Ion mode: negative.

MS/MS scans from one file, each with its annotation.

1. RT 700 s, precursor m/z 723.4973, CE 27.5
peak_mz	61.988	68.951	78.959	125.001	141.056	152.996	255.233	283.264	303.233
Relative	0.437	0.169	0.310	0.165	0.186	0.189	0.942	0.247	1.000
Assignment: [M-H]- of PA 18:0_20:4, C41H73O8P (rule-based lipid annotation).
Peak formulas, by exact mass: 303.233 C20H31O2-; 283.264 C18H35O2-; 141.056 C7H9O3-; 78.959 O3P-

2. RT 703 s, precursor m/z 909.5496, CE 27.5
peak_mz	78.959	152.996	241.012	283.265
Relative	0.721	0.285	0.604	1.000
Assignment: Lipid PI 40:6 (C49H83O13P, [M-H]-); chains and positions are not fixed. (p = 0.98).
Peak formulas, by exact mass: 283.265 C18H35O2-; 241.012 C6H10O8P-; 78.959 O3P-

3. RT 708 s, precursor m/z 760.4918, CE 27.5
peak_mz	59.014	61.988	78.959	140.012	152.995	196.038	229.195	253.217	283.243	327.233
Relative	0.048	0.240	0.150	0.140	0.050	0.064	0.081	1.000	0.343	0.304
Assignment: [M-H]- of PE 16:1_22:6, C43H72NO8P (rule-based lipid annotation).
Peak formulas, by exact mass: 327.233 C22H31O2-; 283.243 C21H31-; 253.217 C16H29O2-; 229.195 C17H25-; 196.038 C5H11NO5P-; 140.012 C2H7NO4P-; 78.959 O3P-; 59.014 C2H3O2-

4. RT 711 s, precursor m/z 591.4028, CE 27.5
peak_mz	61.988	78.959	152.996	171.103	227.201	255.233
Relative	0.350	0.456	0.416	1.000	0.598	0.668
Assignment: phosphatidic acid; PA 14:0_14:0; C31H61O8P; [M-H]-.
Peak formulas, by exact mass: 227.201 C14H27O2-; 171.103 C9H15O3-; 78.959 O3P-

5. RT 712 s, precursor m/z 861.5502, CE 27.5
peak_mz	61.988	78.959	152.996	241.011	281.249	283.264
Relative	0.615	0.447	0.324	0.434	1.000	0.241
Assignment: PI 18:1_18:1, C45H83O13P, [M-H]-; phosphatidylinositol by its class-specific fragments. Chain lengths come from the fragments; sn-positions and double-bond positions are open.
Peak formulas, by exact mass: 283.264 C18H35O2-; 281.249 C18H33O2-; 241.011 C6H10O8P-; 78.959 O3P-

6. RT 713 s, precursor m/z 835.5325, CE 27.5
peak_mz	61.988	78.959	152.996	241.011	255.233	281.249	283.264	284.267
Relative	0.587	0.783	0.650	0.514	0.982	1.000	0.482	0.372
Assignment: Head-group and chain ions give phosphatidylinositol: PI 16:0_18:1, C43H81O13P, [M-H]-.
Peak formulas, by exact mass: 283.264 C18H35O2-; 281.249 C18H33O2-; 241.011 C6H10O8P-; 78.959 O3P-

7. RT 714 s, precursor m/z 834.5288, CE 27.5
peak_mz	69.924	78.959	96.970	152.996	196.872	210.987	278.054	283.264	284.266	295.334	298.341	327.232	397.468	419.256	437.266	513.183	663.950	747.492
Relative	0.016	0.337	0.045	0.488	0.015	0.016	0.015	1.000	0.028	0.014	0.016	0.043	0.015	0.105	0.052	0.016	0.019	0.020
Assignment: Likely formula C46H78NO10P ([M-H]-, ion C46H77NO10P-). Class: Glycerophospholipids. (p = 0.98).
Peak formulas, by exact mass: 437.266 C21H42O7P-; 419.256 C21H40O6P-; 327.232 C22H31O2-; 283.264 C18H35O2-; 96.970 H2O4P-; 78.959 O3P-

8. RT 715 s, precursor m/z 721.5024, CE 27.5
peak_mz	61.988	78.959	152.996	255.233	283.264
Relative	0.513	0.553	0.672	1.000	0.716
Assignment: phosphatidylglycerol (or its isomer BMP); PG 16:0_16:0; C38H75O10P; [M-H]-.
Peak formulas, by exact mass: 283.264 C18H35O2-; 78.959 O3P-

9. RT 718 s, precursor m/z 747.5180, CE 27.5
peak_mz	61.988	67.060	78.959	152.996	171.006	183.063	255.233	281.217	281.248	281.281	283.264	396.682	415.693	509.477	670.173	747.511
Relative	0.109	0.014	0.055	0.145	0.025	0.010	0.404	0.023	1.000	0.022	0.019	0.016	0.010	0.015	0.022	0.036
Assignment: PG 16:0_18:1, C40H77O10P, [M-H]-; phosphatidylglycerol (or its isomer BMP) by its class-specific fragments. Double-bond positions are not determined.
Peak formulas, by exact mass: 747.511 C40H76O10P- precursor; 281.248 C18H33O2-; 78.959 O3P-

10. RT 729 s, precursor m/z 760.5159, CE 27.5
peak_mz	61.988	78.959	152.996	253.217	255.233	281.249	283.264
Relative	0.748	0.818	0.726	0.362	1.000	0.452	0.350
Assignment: Composition C40H75NO10P-; not identified further. Class: Glycerophospholipids. (p = 0.96).
Peak formulas, by exact mass: 283.264 C18H35O2-; 281.249 C18H33O2-; 253.217 C16H29O2-; 78.959 O3P-

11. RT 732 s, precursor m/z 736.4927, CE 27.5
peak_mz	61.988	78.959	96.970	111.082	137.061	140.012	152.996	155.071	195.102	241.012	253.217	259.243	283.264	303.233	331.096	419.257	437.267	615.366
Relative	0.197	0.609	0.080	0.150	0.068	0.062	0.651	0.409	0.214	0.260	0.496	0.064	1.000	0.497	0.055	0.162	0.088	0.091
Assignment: Level 3: PE 16:1_20:4 | C41H72NO8P | [M-H]-.
Peak formulas, by exact mass: 437.267 C21H42O7P-; 419.257 C21H40O6P-; 303.233 C20H31O2-; 283.264 C18H35O2-; 259.243 C19H31-; 253.217 C16H29O2-; 241.012 C6H10O8P-; 195.102 C11H15O3-; 155.071 C8H11O3-; 140.012 C2H7NO4P-; 137.061 C8H9O2-; 111.082 C7H11O-; 96.970 H2O4P-; 78.959 O3P-

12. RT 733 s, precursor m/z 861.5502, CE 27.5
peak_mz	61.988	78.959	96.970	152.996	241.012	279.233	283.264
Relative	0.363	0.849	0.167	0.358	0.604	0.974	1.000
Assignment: Fragments are those of a phosphatidylinositol. Mass fits PI 18:0_18:2, C45H83O13P, as [M-H]-. Chain lengths come from the fragments; sn-positions and double-bond positions are open.
Peak formulas, by exact mass: 283.264 C18H35O2-; 279.233 C18H31O2-; 241.012 C6H10O8P-; 96.970 H2O4P-; 78.959 O3P-

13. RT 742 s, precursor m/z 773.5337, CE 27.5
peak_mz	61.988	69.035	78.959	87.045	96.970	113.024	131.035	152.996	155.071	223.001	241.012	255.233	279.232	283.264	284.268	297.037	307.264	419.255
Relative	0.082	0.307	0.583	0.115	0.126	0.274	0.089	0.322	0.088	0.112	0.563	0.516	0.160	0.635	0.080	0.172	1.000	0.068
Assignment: [M-H]- of PG 16:0_20:2, C42H79O10P (rule-based lipid annotation).
Peak formulas, by exact mass: 307.264 C20H35O2-; 297.037 C9H14O9P-; 283.264 C18H35O2-; 279.232 C18H31O2-; 241.012 C6H10O8P-; 223.001 C6H8O7P-; 155.071 C8H11O3-; 131.035 C5H7O4-; 113.024 C5H5O3-; 96.970 H2O4P-; 87.045 C4H7O2-; 78.959 O3P-; 69.035 C4H5O-

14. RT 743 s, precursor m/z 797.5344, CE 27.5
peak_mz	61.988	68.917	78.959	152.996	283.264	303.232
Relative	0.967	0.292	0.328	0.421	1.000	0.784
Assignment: Lipid: PG 18:0_20:4 (C44H79O10P, [M-H]-).
Peak formulas, by exact mass: 303.232 C20H31O2-; 283.264 C18H35O2-; 78.959 O3P-

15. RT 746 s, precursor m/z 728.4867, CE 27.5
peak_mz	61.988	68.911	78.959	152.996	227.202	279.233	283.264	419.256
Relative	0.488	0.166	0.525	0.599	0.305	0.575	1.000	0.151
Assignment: Best ion formula, uncertain: C39H71NO9P-. Class: Glycerophospholipids. (p = 0.58).
Peak formulas, by exact mass: 419.256 C21H40O6P-; 283.264 C18H35O2-; 279.233 C18H31O2-; 227.202 C14H27O2-; 78.959 O3P-

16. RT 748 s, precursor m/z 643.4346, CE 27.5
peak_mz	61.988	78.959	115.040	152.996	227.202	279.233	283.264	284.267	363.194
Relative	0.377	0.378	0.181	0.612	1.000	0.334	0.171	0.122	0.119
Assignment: Level 3: PA 14:0_18:2 | C35H65O8P | [M-H]-.
Peak formulas, by exact mass: 363.194 C17H32O6P-; 283.264 C18H35O2-; 279.233 C18H31O2-; 227.202 C14H27O2-; 115.040 C5H7O3-; 78.959 O3P-

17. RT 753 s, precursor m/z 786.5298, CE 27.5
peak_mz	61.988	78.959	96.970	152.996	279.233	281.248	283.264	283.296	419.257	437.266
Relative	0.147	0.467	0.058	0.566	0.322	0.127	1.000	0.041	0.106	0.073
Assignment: Composition C42H77NO10P-; not identified further. Class: Glycerophospholipids. (p = 1.00).
Peak formulas, by exact mass: 437.266 C21H42O7P-; 419.257 C21H40O6P-; 283.264 C18H35O2-; 281.248 C18H33O2-; 279.233 C18H31O2-; 96.970 H2O4P-; 78.959 O3P-

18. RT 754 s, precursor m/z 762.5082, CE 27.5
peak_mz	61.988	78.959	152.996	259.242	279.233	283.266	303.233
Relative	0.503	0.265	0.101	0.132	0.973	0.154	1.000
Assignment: Composition C43H73NO8P-; not identified further. Class: Glycerophospholipids. (p = 0.98).
Peak formulas, by exact mass: 303.233 C20H31O2-; 279.233 C18H31O2-; 259.242 C19H31-; 78.959 O3P-

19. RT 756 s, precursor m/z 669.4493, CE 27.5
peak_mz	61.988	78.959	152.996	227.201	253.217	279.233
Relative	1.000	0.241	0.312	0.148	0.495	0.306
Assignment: [M-H]- of PA 16:1_18:2, C37H67O8P (rule-based lipid annotation).
Peak formulas, by exact mass: 279.233 C18H31O2-; 253.217 C16H29O2-; 227.201 C14H27O2-; 78.959 O3P-

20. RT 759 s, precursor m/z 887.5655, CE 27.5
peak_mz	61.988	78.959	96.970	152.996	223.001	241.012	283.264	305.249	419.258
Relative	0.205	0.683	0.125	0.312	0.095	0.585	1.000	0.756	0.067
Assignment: [M-H]- of PI 18:0_20:3, C47H85O13P (rule-based lipid annotation).
Peak formulas, by exact mass: 419.258 C21H40O6P-; 305.249 C20H33O2-; 283.264 C18H35O2-; 241.012 C6H10O8P-; 223.001 C6H8O7P-; 96.970 H2O4P-; 78.959 O3P-

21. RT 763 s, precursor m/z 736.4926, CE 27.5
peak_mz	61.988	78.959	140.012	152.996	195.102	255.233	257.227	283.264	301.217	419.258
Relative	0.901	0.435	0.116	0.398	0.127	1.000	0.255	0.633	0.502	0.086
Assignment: [M-H]- of PE 16:0_20:5, C41H72NO8P (rule-based lipid annotation).
Peak formulas, by exact mass: 419.258 C21H40O6P-; 301.217 C20H29O2-; 283.264 C18H35O2-; 257.227 C19H29-; 195.102 C11H15O3-; 140.012 C2H7NO4P-; 78.959 O3P-

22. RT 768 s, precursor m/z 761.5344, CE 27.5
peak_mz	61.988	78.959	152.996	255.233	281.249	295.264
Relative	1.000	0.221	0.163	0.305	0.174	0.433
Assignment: Fragments are those of a phosphatidylglycerol (or its isomer BMP). Mass fits PG 16:0_19:1, C41H79O10P, as [M-H]-.
Peak formulas, by exact mass: 295.264 C19H35O2-; 281.249 C18H33O2-; 78.959 O3P-

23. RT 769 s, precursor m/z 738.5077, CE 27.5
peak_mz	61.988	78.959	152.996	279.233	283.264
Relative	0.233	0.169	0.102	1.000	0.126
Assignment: Composition C41H73NO8P-; not identified further. Class: Glycerophospholipids. (p = 0.98).
Peak formulas, by exact mass: 283.264 C18H35O2-; 279.233 C18H31O2-; 78.959 O3P-

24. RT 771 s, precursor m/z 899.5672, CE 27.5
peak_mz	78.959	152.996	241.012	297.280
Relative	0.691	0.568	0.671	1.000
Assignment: Likely formula C48H85O13P ([M-H]-, ion C48H84O13P-). Class: Glycerophospholipids. (p = 1.00).
Peak formulas, by exact mass: 297.280 C19H37O2-; 241.012 C6H10O8P-; 78.959 O3P-

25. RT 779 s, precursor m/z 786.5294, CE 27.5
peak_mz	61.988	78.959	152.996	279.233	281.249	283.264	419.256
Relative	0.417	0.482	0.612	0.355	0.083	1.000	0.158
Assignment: Composition C42H77NO10P-; not identified further. Class: Glycerophospholipids. (p = 1.00).
Peak formulas, by exact mass: 419.256 C21H40O6P-; 283.264 C18H35O2-; 281.249 C18H33O2-; 279.233 C18H31O2-; 78.959 O3P-

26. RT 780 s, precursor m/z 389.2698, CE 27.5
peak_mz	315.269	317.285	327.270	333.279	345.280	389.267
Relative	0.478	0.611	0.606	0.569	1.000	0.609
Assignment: Likely formula C24H38O4 ([M-H]-, ion C24H37O4-). (p = 0.84).
Candidates for C24H38O4 [M-H]-, with the chance of each: 7alpha-hydroxy-3-oxo-5beta-cholan-24-oate, CC(CCC(=O)O)C1CCC2C3C(O)CC4CC(=O)CCC4(C)C3CCC12C (0.27); bis(2-Ethylhexyl)phthalic acid, CCCCC(CC)Cc1ccc(C(=O)O)c(C(=O)O)c1CC(CC)CCCC (0.05); not listed (0.68)
Peak formulas, by exact mass: 389.267 C24H37O4- precursor; 345.280 C23H37O2- loss of CO2; 333.279 C22H37O2- loss of C2O2; 327.270 C23H35O- loss of CH2O3; 317.285 C22H37O- loss of C2O3; 315.269 C22H35O- loss of C2H2O3

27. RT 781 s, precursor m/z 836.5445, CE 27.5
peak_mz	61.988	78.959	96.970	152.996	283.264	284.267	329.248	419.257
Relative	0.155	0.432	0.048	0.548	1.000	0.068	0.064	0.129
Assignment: Composition C46H79NO10P-; not identified further. Class: Glycerophospholipids. (p = 1.00).
Peak formulas, by exact mass: 419.257 C21H40O6P-; 329.248 C22H33O2-; 283.264 C18H35O2-; 96.970 H2O4P-; 78.959 O3P-

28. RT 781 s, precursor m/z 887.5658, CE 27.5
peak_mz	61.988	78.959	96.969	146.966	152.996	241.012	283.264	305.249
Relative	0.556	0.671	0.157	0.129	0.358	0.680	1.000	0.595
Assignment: Head-group and chain ions give phosphatidylinositol: PI 18:0_20:3, C47H85O13P, [M-H]-.
Peak formulas, by exact mass: 305.249 C20H33O2-; 283.264 C18H35O2-; 241.012 C6H10O8P-; 96.969 H2O4P-; 78.959 O3P-

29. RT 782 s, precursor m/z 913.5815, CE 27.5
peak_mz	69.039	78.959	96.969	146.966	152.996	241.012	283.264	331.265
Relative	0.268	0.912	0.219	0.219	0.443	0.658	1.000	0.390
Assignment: [M-H]- of PI 18:0_22:4, C49H87O13P (rule-based lipid annotation).
Peak formulas, by exact mass: 331.265 C22H35O2-; 283.264 C18H35O2-; 241.012 C6H10O8P-; 96.969 H2O4P-; 78.959 O3P-
